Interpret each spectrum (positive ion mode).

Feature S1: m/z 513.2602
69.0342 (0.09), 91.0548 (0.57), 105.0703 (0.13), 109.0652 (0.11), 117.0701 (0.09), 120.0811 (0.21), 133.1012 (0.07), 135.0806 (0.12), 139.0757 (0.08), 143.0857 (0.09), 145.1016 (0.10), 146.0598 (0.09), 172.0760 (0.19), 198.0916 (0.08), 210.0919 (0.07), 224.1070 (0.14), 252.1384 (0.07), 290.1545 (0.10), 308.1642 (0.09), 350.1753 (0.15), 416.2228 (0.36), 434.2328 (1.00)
Ion C28H37N2O7+, likely [M+NH4]+ of C28H33NO7; structure open. (p = 0.99). Elutes at 2.9 min.
Assigned peaks: 69.0342: C4H5O+; 91.0548: C7H7+; 105.0703: C8H9+; 109.0652: C7H9O+; 117.0701: C9H9+; 120.0811: C8H10N+; 133.1012: C10H13+; 135.0806: C9H11O+; 139.0757: C8H11O2+; 143.0857: C11H11+; 145.1016: C11H13+; 146.0598: C9H8NO+; 172.0760: C11H10NO+; 198.0916: C13H12NO+; 210.0919: C14H12NO+; 224.1070: C15H14NO+; 252.1384: C17H18NO+; 290.1545: C20H20NO+; 308.1642: C20H22NO2+; 350.1753: C22H24NO3+ (C6H13NO4 lost); 416.2228: C27H30NO3+ (CH7NO4 lost); 434.2328: C27H32NO4+ (CH5NO3 lost)
Ranked candidates for C28H33NO7 [M+NH4]+: CC1=C(C)C2C(Cc3ccccc3)NC(=O)C23OC(=O)OC=CC(C)(O)C(=O)C(C)CC=CC3C1O (0.08); Cytochalasine, CC1CC=CC2C3OC3(C)C(C)C3C(Cc4ccccc4)NC(=O)C23OC(=O)OC=CC(C)(O)C1=O (0.07); something else (0.85)

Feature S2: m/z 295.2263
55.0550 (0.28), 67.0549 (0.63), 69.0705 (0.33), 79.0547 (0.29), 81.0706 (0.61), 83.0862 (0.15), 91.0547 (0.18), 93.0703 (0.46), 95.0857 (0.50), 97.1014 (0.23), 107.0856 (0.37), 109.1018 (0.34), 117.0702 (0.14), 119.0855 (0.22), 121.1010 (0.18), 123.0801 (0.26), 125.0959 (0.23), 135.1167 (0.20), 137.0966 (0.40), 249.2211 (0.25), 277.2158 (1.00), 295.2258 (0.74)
Ion formula C18H31O3+; adduct and structure open. (p = 1.00). Elutes at 3.0 min.
Assigned peaks: 55.0550: C4H7+; 67.0549: C5H7+; 69.0705: C5H9+; 79.0547: C6H7+; 81.0706: C6H9+; 83.0862: C6H11+; 91.0547: C7H7+; 93.0703: C7H9+; 95.0857: C7H11+; 97.1014: C7H13+ (C11H18O3 lost); 107.0856: C8H11+ (C10H20O3 lost); 109.1018: C8H13+ (C10H18O3 lost); 117.0702: C9H9+ (C9H22O3 lost); 119.0855: C9H11+ (C9H20O3 lost); 121.1010: C9H13+ (C9H18O3 lost); 123.0801: C8H11O+ (C10H20O2 lost); 125.0959: C8H13O+ (C10H18O2 lost); 135.1167: C10H15+ (C8H16O3 lost); 137.0966: C9H13O+ (C9H18O2 lost); 249.2211: C17H29O+ (CH2O2 lost); 277.2158: C18H29O2+ (H2O lost); 295.2258: C18H31O3+ precursor

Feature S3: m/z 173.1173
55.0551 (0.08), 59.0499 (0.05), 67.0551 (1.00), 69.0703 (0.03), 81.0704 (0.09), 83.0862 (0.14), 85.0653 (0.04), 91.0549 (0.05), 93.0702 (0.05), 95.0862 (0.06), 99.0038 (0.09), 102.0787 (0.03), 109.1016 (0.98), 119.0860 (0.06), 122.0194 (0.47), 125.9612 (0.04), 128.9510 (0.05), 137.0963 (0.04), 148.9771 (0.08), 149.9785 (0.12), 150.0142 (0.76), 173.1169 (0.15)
Ion C9H17O3+, likely [M+H]+ of C9H16O3; structure open. (p = 0.96). Elutes at 3.0 min.
Assigned peaks: 55.0551: C4H7+ (C5H10O3 lost); 59.0499: C3H7O+ (C6H10O2 lost); 67.0551: C5H7+ (C4H10O3 lost); 81.0704: C6H9+ (C3H8O3 lost); 83.0862: C6H11+ (C3H6O3 lost); 91.0549: C7H7+ (C2H10O3 lost); 93.0702: C7H9+ (C2H8O3 lost); 95.0862: C7H11+ (C2H6O3 lost); 109.1016: C8H13+ (CH2O2 + H2O lost); 119.0860: C9H11+ (3 H2O lost); 173.1169: C9H17O3+ precursor
Ranked candidates for C9H16O3 [M+H]+: FA 9:1+1O, O=CCCCCCCCC(=O)O (0.11); something else (0.89)

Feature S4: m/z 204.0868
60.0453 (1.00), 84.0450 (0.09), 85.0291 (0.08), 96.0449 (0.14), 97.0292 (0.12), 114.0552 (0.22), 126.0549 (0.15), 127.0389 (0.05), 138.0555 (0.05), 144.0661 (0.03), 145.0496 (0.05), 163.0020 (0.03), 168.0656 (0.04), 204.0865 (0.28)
Ion formula C8H14NO5+; adduct and structure open. Likely class: Organooxygen compounds. (p = 1.00). Elutes at 3.1 min.
Assigned peaks: 60.0453: C2H6NO+ (C6H8O4 lost); 84.0450: C4H6NO+ (C4H8O4 lost); 85.0291: C4H5O2+ (C4H9NO3 lost); 96.0449: C5H6NO+ (C3H8O4 lost); 97.0292: C5H5O2+ (C3H9NO3 lost); 114.0552: C5H8NO2+ (C3H6O3 lost); 126.0549: C6H8NO2+ (C2H6O3 lost); 127.0389: C6H7O3+ (C2H7NO2 lost); 138.0555: C7H8NO2+ (CH6O3 lost); 145.0496: C6H9O4+ (C2H5NO lost); 168.0656: C8H10NO3+ (2 H2O lost); 204.0865: C8H14NO5+ precursor

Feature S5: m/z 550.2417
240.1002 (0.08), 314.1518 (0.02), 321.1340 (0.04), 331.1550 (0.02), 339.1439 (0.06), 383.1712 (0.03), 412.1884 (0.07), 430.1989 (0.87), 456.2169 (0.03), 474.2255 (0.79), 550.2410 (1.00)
Ion C29H37NNaO8+, likely [M+Na]+ of C29H37NO8; structure open. Likely class: Isoindoles and derivatives. (p = 0.96). Elutes at 3.1 min.
Assigned peaks: 240.1002: C13H15NNaO2+; 321.1340: C17H21O6+; 339.1439: C17H23O7+; 412.1884: C25H27NNaO3+ (C4H10O5 lost); 430.1989: C25H29NNaO4+ (C4H8O4 lost); 474.2255: C27H33NNaO5+ (C2H4O3 lost); 550.2410: C29H37NNaO8+ precursor
Ranked candidates for C29H37NO8 [M+Na]+: COC(=O)OC12C(=O)NC(Cc3ccccc3)C1C(C)C1(C)OC1C2C=CCC(C)C(=O)C(C)(O)CC=O (0.41); Cytochalasin Z19, C=C1C(C)C2C(Cc3ccccc3)NC(=O)C2(OC(=O)OC)C(C=CCC(C)C(=O)C(C)(O)CC=O)C1O (0.09); something else (0.50)

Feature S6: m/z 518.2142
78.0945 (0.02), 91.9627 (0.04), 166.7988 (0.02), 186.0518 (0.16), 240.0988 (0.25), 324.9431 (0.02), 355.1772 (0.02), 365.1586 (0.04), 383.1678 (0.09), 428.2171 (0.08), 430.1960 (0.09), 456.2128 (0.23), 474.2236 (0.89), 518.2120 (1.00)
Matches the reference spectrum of Cytochalasine. Formula C28H33NO7, ion [M+Na]+, structure CC1CC=CC2C3OC3(C)C(C)C3C(Cc4ccccc4)N=C(O)C23OC(=O)OC=CC(C)(O)C1=O. (Cytochalasans). Elutes at 3.2 min.
Assigned peaks: 240.0988: C12H16O5+•; 518.2120: C28H33NNaO7+ precursor

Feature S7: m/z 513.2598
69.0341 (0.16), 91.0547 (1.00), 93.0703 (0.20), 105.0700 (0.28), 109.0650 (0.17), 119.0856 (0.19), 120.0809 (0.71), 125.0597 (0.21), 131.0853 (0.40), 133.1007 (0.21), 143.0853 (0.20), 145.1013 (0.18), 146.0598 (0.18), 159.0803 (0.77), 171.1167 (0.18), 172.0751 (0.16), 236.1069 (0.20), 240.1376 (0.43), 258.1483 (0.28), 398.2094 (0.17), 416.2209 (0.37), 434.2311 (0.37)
Tentative: Cytochalasine (C28H33NO7, [M+NH4]+), N1=C(O)C23OC(=O)OC=CC(C)(O)C(=O)C(C)CC=CC2C2OC2(C)C(C)C3C1Cc1ccccc1, or a close isomer. Class: Cytochalasans. Elutes at 3.4 min.
Assigned peaks: 69.0341: C4H5O+; 91.0547: C7H7+; 93.0703: C7H9+; 105.0700: C8H9+; 119.0856: C9H11+; 120.0809: C8H10N+; 125.0597: C7H9O2+; 131.0853: C10H11+; 143.0853: C11H11+; 145.1013: C11H13+; 146.0598: C9H8NO+; 159.0803: C11H11O+; 171.1167: C13H15+; 172.0751: C11H10NO+; 258.1483: C16H20NO2+; 398.2094: C24H30O5+•; 416.2209: C24H32O6+•; 434.2311: C24H34O7+•

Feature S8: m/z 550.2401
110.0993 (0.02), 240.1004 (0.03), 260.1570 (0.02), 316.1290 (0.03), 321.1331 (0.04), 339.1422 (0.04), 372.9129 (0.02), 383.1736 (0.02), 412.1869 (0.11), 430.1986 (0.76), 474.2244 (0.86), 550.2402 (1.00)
Ion C29H37NNaO8+, likely [M+Na]+ of C29H37NO8; structure open. Likely class: Isoindoles and derivatives. (p = 0.96). Elutes at 3.4 min.
Assigned peaks: 321.1331: C17H21O6+; 339.1422: C15H24NaO7+; 412.1869: C22H29NaO6+•; 430.1986: C25H29NNaO4+ (C4H8O4 lost); 474.2244: C27H33NNaO5+ (C2H4O3 lost); 550.2402: C29H37NNaO8+ precursor
Ranked candidates for C29H37NO8 [M+Na]+: COC(=O)OC12C(=O)NC(Cc3ccccc3)C1C(C)C1(C)OC1C2C=CCC(C)C(=O)C(C)(O)CC=O (0.41); Cytochalasin Z19, C=C1C(C)C2C(Cc3ccccc3)NC(=O)C2(OC(=O)OC)C(C=CCC(C)C(=O)C(C)(O)CC=O)C1O (0.09); something else (0.50)

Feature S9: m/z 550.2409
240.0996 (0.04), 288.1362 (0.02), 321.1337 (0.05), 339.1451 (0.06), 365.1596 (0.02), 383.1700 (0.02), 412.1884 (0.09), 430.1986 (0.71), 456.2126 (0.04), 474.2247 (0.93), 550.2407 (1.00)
Ion C29H37NNaO8+, likely [M+Na]+ of C29H37NO8; structure open. Likely class: Isoindoles and derivatives. (p = 0.96). Elutes at 3.5 min.
Assigned peaks: 321.1337: C17H21O6+; 339.1451: C17H23O7+; 412.1884: C25H27NNaO3+ (C4H10O5 lost); 430.1986: C25H29NNaO4+ (C4H8O4 lost); 474.2247: C27H33NNaO5+ (C2H4O3 lost); 550.2407: C29H37NNaO8+ precursor
Ranked candidates for C29H37NO8 [M+Na]+: COC(=O)OC12C(=O)NC(Cc3ccccc3)C1C(C)C1(C)OC1C2C=CCC(C)C(=O)C(C)(O)CC=O (0.41); Cytochalasin Z19, C=C1C(C)C2C(Cc3ccccc3)NC(=O)C2(OC(=O)OC)C(C=CCC(C)C(=O)C(C)(O)CC=O)C1O (0.09); something else (0.50)

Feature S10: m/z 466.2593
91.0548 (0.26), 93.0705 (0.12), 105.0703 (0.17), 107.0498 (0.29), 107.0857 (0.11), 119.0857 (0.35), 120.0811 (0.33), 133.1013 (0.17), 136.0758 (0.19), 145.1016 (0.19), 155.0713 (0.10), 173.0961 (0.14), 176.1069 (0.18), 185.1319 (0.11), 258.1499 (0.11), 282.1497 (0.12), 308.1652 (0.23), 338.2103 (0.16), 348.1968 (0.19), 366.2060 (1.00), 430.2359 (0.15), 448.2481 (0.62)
Ion formula C28H36NO5+; adduct and structure open. (p = 0.99). Elutes at 3.8 min.
Assigned peaks: 91.0548: C7H7+; 93.0705: C7H9+; 105.0703: C8H9+; 107.0498: C7H7O+; 107.0857: C8H11+; 119.0857: C9H11+; 120.0811: C8H10N+; 133.1013: C10H13+; 136.0758: C8H10NO+; 145.1016: C11H13+; 155.0713: C8H11O3+; 173.0961: C12H13O+; 176.1069: C11H14NO+; 185.1319: C14H17+; 258.1499: C16H20NO2+; 282.1497: C18H20NO2+ (C10H16O3 lost); 308.1652: C20H22NO2+ (C8H14O3 lost); 338.2103: C19H30O5+•; 348.1968: C23H26NO2+ (C5H10O3 lost); 366.2060: C23H28NO3+ (C5H8O2 lost); 448.2481: C28H34NO4+ (H2O lost)

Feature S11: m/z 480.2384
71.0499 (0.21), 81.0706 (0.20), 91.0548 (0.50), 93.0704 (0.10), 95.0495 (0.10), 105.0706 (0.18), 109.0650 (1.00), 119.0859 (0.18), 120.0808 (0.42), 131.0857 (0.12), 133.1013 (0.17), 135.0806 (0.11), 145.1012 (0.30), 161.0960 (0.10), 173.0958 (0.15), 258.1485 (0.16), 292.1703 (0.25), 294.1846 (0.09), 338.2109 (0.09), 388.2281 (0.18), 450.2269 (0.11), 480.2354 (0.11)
Ion formula C28H34NO6+; adduct and structure open. (p = 0.98). Elutes at 3.9 min.
Assigned peaks: 71.0499: C4H7O+; 81.0706: C6H9+; 91.0548: C7H7+; 93.0704: C7H9+; 95.0495: C6H7O+; 105.0706: C8H9+; 109.0650: C7H9O+; 119.0859: C9H11+; 120.0808: C8H10N+; 131.0857: C10H11+; 133.1013: C10H13+; 135.0806: C9H11O+; 145.1012: C11H13+; 161.0960: C11H13O+; 173.0958: C12H13O+; 258.1485: C16H20NO2+; 292.1703: C20H22NO+ (C8H12O5 lost); 294.1846: C20H24NO+ (C8H10O5 lost); 338.2109: C22H28NO2+ (C6H6O4 lost); 388.2281: C26H30NO2+ (C2H4O4 lost); 450.2269: C27H32NO5+ (CH2O lost); 480.2354: C28H34NO6+ precursor
Ranked candidates: CC1CC=CC2C3OC3(C)C(C)C3C(Cc4ccccc4)NC(=O)C23OC(=O)OCCC(C)(O)C1=O as [M+H-H2O]+ (0.10); CC1C=COC(=O)OC23C(O)=NC(Cc4ccccc4)C2C(C)C2(C)OC2C3C=CCC(C)C1=O as [M+H]+ (0.07); something else (0.83)

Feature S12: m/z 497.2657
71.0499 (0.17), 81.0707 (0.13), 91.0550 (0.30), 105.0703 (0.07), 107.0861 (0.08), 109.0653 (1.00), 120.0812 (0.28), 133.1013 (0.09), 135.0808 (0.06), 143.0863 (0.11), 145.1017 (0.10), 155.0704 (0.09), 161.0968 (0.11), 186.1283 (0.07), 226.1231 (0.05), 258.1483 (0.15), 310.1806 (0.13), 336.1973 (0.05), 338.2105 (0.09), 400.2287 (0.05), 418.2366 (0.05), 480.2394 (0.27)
Ion C28H37N2O6+, likely [M+NH4]+ of C28H33NO6; structure open. (p = 0.98). Elutes at 4.0 min.
Assigned peaks: 71.0499: C4H7O+; 81.0707: C6H9+; 91.0550: C7H7+; 105.0703: C8H9+; 107.0861: C8H11+; 109.0653: C7H9O+; 120.0812: C8H10N+; 133.1013: C10H13+; 135.0808: C9H11O+; 143.0863: C11H11+; 145.1017: C11H13+; 155.0704: C8H11O3+; 161.0968: C11H13O+; 186.1283: C13H16N+; 226.1231: C15H16NO+; 258.1483: C16H20NO2+; 310.1806: C20H24NO2+ (C8H13NO4 lost); 336.1973: C22H26NO2+ (C6H11NO4 lost); 400.2287: C27H30NO2+ (CH7NO4 lost); 480.2394: C28H34NO6+ (NH3 lost)
Ranked candidates for C28H33NO6 [M+NH4]+: CC1C=COC(=O)OC23C(O)=NC(Cc4ccccc4)C2C(C)C2(C)OC2C3C=CCC(C)C1=O (0.28); something else (0.72)

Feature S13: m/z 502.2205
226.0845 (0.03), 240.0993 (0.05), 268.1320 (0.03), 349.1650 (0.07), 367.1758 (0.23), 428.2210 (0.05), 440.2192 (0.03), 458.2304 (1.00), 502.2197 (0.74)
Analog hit: Cytochalasine | CC1CC=CC2C3OC3(C)C(C)C3C(Cc4ccccc4)N=C(O)C23OC(=O)OC=CC(C)(O)C1=O | [M+Na]+ | delta -15.9949 | -O. Likely C28H33NO6, observed as [M+Na]+. Likely change: one oxygen fewer (a deoxy form). Elutes at 4.0 min.
Assigned peaks: 240.0993: C13H15NNaO2+; 268.1320: C15H19NNaO2+; 349.1650: C19H25O6+ (C9H8NNa lost); 367.1758: C20H26NNaO4+•; 428.2210: C26H31NNaO3+ (C2H2O3 lost); 440.2192: C27H31NNaO3+ (CH2O3 lost); 458.2304: C27H33NNaO4+ (CO2 lost); 502.2197: C28H33NNaO6+ precursor

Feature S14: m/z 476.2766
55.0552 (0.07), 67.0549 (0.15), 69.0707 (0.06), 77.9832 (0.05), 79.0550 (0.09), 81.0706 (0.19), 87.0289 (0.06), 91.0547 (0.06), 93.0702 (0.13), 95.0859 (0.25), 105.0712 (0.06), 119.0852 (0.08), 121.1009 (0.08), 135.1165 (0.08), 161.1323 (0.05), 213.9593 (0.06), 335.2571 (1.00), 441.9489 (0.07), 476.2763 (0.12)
Level 3: LPE 18:3 | C23H42NO7P | [M+H]+. Elutes at 4.0 min.
Assigned peaks: 55.0552: C4H7+; 67.0549: C5H7+; 69.0707: C5H9+; 79.0550: C6H7+; 81.0706: C6H9+; 91.0547: C7H7+; 93.0702: C7H9+; 95.0859: C7H11+; 119.0852: C9H11+; 121.1009: C9H13+; 135.1165: C10H15+; 161.1323: C12H17+; 476.2763: C23H43NO7P+ precursor

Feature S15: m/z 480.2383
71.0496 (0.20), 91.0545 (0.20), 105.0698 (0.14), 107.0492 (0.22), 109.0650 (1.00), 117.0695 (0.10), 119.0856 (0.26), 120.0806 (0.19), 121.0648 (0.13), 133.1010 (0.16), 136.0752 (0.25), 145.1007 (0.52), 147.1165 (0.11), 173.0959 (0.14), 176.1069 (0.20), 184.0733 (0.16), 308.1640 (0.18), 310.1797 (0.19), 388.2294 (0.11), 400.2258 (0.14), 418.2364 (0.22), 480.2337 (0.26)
Ion formula C28H34NO6+; adduct and structure open. (p = 0.98). Elutes at 4.1 min.
Assigned peaks: 71.0496: C4H7O+; 91.0545: C7H7+; 105.0698: C8H9+; 107.0492: C7H7O+; 109.0650: C7H9O+; 117.0695: C9H9+; 119.0856: C9H11+; 120.0806: C8H10N+; 121.0648: C8H9O+; 133.1010: C10H13+; 136.0752: C8H10NO+; 145.1007: C11H13+; 147.1165: C11H15+; 173.0959: C12H13O+; 176.1069: C11H14NO+; 184.0733: C9H12O4+•; 308.1640: C20H22NO2+ (C8H12O4 lost); 310.1797: C20H24NO2+ (C8H10O4 lost); 388.2294: C26H30NO2+ (C2H4O4 lost); 400.2258: C24H32O5+•; 480.2337: C28H34NO6+ precursor

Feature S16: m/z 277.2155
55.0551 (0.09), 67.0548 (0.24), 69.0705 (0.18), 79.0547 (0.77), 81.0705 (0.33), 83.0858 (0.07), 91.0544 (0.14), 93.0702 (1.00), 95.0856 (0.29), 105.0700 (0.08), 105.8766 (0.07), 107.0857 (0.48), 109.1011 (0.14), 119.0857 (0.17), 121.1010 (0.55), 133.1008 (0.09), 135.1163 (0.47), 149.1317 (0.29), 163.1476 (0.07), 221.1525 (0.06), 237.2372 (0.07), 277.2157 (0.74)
Ion formula C18H29O2+; adduct and structure open. Likely class: Fatty Acyls. (p = 1.00). Elutes at 4.1 min.
Assigned peaks: 55.0551: C4H7+; 67.0548: C5H7+; 69.0705: C5H9+; 79.0547: C6H7+ (C12H22O2 lost); 81.0705: C6H9+ (C12H20O2 lost); 83.0858: C6H11+ (C12H18O2 lost); 91.0544: C7H7+ (C11H22O2 lost); 93.0702: C7H9+ (C11H20O2 lost); 95.0856: C7H11+ (C11H18O2 lost); 105.0700: C8H9+ (C10H20O2 lost); 107.0857: C8H11+ (C10H18O2 lost); 109.1011: C8H13+ (C10H16O2 lost); 119.0857: C9H11+ (C9H18O2 lost); 121.1010: C9H13+ (C9H16O2 lost); 133.1008: C10H13+ (C8H16O2 lost); 135.1163: C10H15+ (C8H14O2 lost); 163.1476: C12H19+ (C6H10O2 lost); 277.2157: C18H29O2+ precursor

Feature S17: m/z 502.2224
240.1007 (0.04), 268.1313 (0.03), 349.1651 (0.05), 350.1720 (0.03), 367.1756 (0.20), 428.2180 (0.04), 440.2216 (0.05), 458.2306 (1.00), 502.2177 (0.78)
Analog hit: Cytochalasine | CC1CC=CC2C3OC3(C)C(C)C3C(Cc4ccccc4)N=C(O)C23OC(=O)OC=CC(C)(O)C1=O | [M+Na]+ | delta -15.9949 | -O. Ion C28H33NNaO6+, neutral C28H33NO6. Probably one oxygen fewer (a deoxy form); the site is not known. Elutes at 4.1 min.
Assigned peaks: 240.1007: C13H15NNaO2+; 268.1313: C15H19NNaO2+; 349.1651: C19H25O6+ (C9H8NNa lost); 367.1756: C20H26NNaO4+•; 440.2216: C27H31NNaO3+ (CH2O3 lost); 458.2306: C27H33NNaO4+ (CO2 lost); 502.2177: C28H33NNaO6+ precursor

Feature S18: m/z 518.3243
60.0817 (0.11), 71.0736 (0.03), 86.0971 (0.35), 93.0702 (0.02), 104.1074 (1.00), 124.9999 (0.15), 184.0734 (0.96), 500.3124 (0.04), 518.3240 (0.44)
Level 3: LPC 18:3 | C26H48NO7P | [M+H]+. Elutes at 4.2 min.
Assigned peaks: 60.0817: C3H10N+; 86.0971: C5H12N+; 104.1074: C5H14NO+; 124.9999: C2H6O4P+; 184.0734: C5H15NO4P+; 500.3124: C26H47NO6P+ (H2O lost); 518.3240: C26H49NO7P+ precursor

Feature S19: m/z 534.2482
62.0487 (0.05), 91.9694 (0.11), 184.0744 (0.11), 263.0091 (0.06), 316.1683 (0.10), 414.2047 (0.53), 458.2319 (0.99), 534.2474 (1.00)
Ion C29H37NNaO7+, likely [M+Na]+ of C29H37NO7; structure open. (p = 0.96). Elutes at 4.2 min.
Assigned peaks: 184.0744: C10H11NNaO+; 316.1683: C20H23NNaO+; 414.2047: C25H29NNaO3+ (C4H8O4 lost); 534.2474: C29H37NNaO7+ precursor

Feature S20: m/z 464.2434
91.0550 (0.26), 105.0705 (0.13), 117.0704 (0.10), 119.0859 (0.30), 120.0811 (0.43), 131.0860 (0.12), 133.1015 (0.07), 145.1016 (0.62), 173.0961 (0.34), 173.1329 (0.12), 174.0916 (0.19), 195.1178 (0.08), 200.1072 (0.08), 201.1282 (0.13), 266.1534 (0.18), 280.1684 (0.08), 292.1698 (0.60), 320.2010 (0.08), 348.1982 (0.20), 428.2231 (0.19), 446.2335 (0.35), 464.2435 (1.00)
Ion formula C28H34NO5+; adduct and structure open. (p = 1.00). Elutes at 4.3 min.
Assigned peaks: 91.0550: C7H7+; 105.0705: C8H9+; 117.0704: C9H9+; 119.0859: C9H11+; 120.0811: C8H10N+; 131.0860: C10H11+; 133.1015: C10H13+; 145.1016: C11H13+; 173.0961: C12H13O+; 173.1329: C13H17+; 174.0916: C11H12NO+; 195.1178: C15H15+; 200.1072: C13H14NO+; 201.1282: C14H17O+; 266.1534: C18H20NO+ (C10H14O4 lost); 280.1684: C16H24O4+•; 292.1698: C20H22NO+ (C8H12O4 lost); 320.2010: C22H26NO+ (C6H8O4 lost); 428.2231: C28H30NO3+ (2 H2O lost); 446.2335: C28H32NO4+ (H2O lost); 464.2435: C28H34NO5+ precursor

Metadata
Mass spectrometer: Orbitrap
Study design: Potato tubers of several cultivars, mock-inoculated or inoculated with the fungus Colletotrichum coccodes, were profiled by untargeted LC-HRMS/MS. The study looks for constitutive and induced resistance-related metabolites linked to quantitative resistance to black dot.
Sample metadata: run type: pooled QC
Keywords: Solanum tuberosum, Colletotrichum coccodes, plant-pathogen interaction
